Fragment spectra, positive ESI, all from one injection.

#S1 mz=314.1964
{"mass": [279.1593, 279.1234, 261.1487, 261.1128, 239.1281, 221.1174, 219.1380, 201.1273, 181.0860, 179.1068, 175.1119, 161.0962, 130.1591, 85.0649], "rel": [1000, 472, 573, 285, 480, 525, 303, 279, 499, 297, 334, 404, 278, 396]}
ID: Composition C16H28NO5+; not identified further. It comes off at 4.6 min.
Assigned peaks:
- 85.0649 C5H9O+
- 161.0962 C11H13O+
- 179.1068 C11H15O2+
- 181.0860 C10H13O3+
- 201.1273 C14H17O+
- 219.1380 C14H19O2+ loss of C2H9NO3
- 221.1174 C13H17O3+ loss of C3H11NO2
- 239.1281 C13H19O4+ loss of C3H9NO
- 261.1487 C16H21O3+ loss of 2 H2O + NH3
- 279.1593 C16H23O4+ loss of H2O + NH3

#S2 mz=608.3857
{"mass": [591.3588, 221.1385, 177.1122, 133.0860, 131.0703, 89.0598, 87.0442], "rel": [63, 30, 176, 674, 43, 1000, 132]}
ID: Tentative: HO-PEG13-OH (C26H54O14, [M+NH4]+), OCCOCCOCCOCCOCCOCCOCCOCCOCCOCCOCCOCCOCCO, or a close isomer. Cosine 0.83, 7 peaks. It comes off at 4.6 min.
Assigned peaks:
- 87.0442 C4H7O2+
- 89.0598 C4H9O2+
- 133.0860 C6H13O3+
- 177.1122 C8H17O4+
- 221.1385 C10H21O5+

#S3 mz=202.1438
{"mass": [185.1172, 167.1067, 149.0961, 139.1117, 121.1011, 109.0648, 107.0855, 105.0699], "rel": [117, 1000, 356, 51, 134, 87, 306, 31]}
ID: Likely formula C10H16O3 ([M+NH4]+, ion C10H20NO3+). Class: Lactones. It comes off at 4.5 min.
Assigned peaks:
- 107.0855 C8H11+ loss of C2H9NO3
- 109.0648 C7H9O+ loss of C3H11NO2
- 121.1011 C9H13+ loss of CH7NO3
- 139.1117 C9H15O+ loss of CH5NO2
- 149.0961 C10H13O+ loss of 2 H2O + NH3
- 167.1067 C10H15O2+ loss of H2O + NH3
- 185.1172 C10H17O3+ loss of NH3
Ranked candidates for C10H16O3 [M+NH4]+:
- CC(=O)CCCCC1CCC(=O)O1 (in silico): 0.17
- CC(=O)CCC1CC(=O)OC1(C)C: 0.03
- 6,6-dimethyl-5-(2-oxopropyl)oxan-2-one, CC(=O)CC1CCC(=O)OC1(C)C: 0.03
- not listed: 0.77

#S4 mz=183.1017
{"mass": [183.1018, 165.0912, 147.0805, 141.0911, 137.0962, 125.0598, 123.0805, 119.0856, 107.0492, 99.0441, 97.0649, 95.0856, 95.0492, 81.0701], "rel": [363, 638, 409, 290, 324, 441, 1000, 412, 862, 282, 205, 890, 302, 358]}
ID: Composition C10H15O3+; not identified further. It comes off at 4.5 min.
Assigned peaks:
- 81.0701 C6H9+
- 95.0492 C6H7O+ loss of C4H8O2
- 95.0856 C7H11+ loss of C3H4O3
- 97.0649 C6H9O+ loss of C4H6O2
- 99.0441 C5H7O2+ loss of C5H8O
- 107.0492 C7H7O+ loss of C3H8O2
- 119.0856 C9H11+ loss of CH2O2 + H2O
- 123.0805 C8H11O+ loss of C2H4O2
- 125.0598 C7H9O2+ loss of C3H6O
- 137.0962 C9H13O+ loss of CH2O2
- 141.0911 C8H13O2+ loss of C2H2O
- 147.0805 C10H11O+ loss of 2 H2O
- 165.0912 C10H13O2+ loss of H2O
- 183.1018 C10H15O3+ (precursor)

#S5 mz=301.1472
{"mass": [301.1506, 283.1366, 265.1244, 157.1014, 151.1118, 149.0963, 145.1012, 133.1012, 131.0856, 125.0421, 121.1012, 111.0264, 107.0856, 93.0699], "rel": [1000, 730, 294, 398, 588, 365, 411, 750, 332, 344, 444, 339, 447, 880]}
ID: Not annotated. It comes off at 4.5 min.

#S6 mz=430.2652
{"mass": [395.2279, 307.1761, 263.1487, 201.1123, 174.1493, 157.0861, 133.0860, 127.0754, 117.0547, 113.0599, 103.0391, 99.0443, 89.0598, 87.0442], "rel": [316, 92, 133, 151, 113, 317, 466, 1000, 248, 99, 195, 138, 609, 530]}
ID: Likely formula C18H36O10 ([M+NH4]+, ion C18H40NO10+). It comes off at 4.6 min.
Assigned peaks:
- 87.0442 C4H7O2+
- 89.0598 C4H9O2+
- 99.0443 C5H7O2+
- 103.0391 C4H7O3+
- 113.0599 C6H9O2+
- 117.0547 C5H9O3+
- 127.0754 C7H11O2+
- 133.0860 C6H13O3+
- 157.0861 C8H13O3+
- 174.1493 C9H20NO2+
- 201.1123 C10H17O4+
- 395.2279 C18H35O9+ loss of H2O + NH3

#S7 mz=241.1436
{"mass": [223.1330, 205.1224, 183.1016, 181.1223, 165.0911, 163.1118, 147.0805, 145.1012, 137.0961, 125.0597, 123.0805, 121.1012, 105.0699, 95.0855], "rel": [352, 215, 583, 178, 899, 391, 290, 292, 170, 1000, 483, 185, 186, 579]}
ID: Likely formula C13H20O4 ([M+H]+, ion C13H21O4+). It comes off at 4.6 min.
Assigned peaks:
- 95.0855 C7H11+
- 105.0699 C8H9+
- 121.1012 C9H13+
- 123.0805 C8H11O+
- 125.0597 C7H9O2+
- 137.0961 C9H13O+
- 145.1012 C11H13+ loss of C2H8O4
- 147.0805 C10H11O+ loss of C3H10O3
- 163.1118 C11H15O+ loss of C2H6O3
- 165.0911 C10H13O2+ loss of C3H8O2
- 181.1223 C11H17O2+ loss of C2H4O2
- 183.1016 C10H15O3+ loss of C3H6O
- 205.1224 C13H17O2+ loss of 2 H2O
- 223.1330 C13H19O3+ loss of H2O
Ranked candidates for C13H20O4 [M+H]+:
- CC(=O)CC1CCC2OC3CC2(COC3C)O1: 0.14
- not listed: 0.86

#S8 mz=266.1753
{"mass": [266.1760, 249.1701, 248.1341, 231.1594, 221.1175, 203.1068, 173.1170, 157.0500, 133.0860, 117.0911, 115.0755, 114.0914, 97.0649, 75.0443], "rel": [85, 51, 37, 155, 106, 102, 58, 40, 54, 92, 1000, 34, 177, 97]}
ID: Composition C15H24NO3+; not identified further. It comes off at 4.5 min.
Assigned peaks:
- 75.0443 C3H7O2+
- 97.0649 C6H9O+
- 115.0755 C6H11O2+
- 117.0911 C6H13O2+
- 173.1170 C9H17O3+ loss of C6H7N
- 203.1068 C13H15O2+ loss of C2H9NO
- 221.1175 C13H17O3+ loss of C2H7N
- 266.1760 C15H24NO3+ (precursor)

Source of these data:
Source given for the study: environmental samples
Mass spectrometer: Q Exactive
Study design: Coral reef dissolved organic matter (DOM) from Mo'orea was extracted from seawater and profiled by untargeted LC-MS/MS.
Material: seawater DOM (PPL extract)
Setting: coral reef, Mo'orea
Method: Q Exactive LC-MS/MS, PPL extract
Data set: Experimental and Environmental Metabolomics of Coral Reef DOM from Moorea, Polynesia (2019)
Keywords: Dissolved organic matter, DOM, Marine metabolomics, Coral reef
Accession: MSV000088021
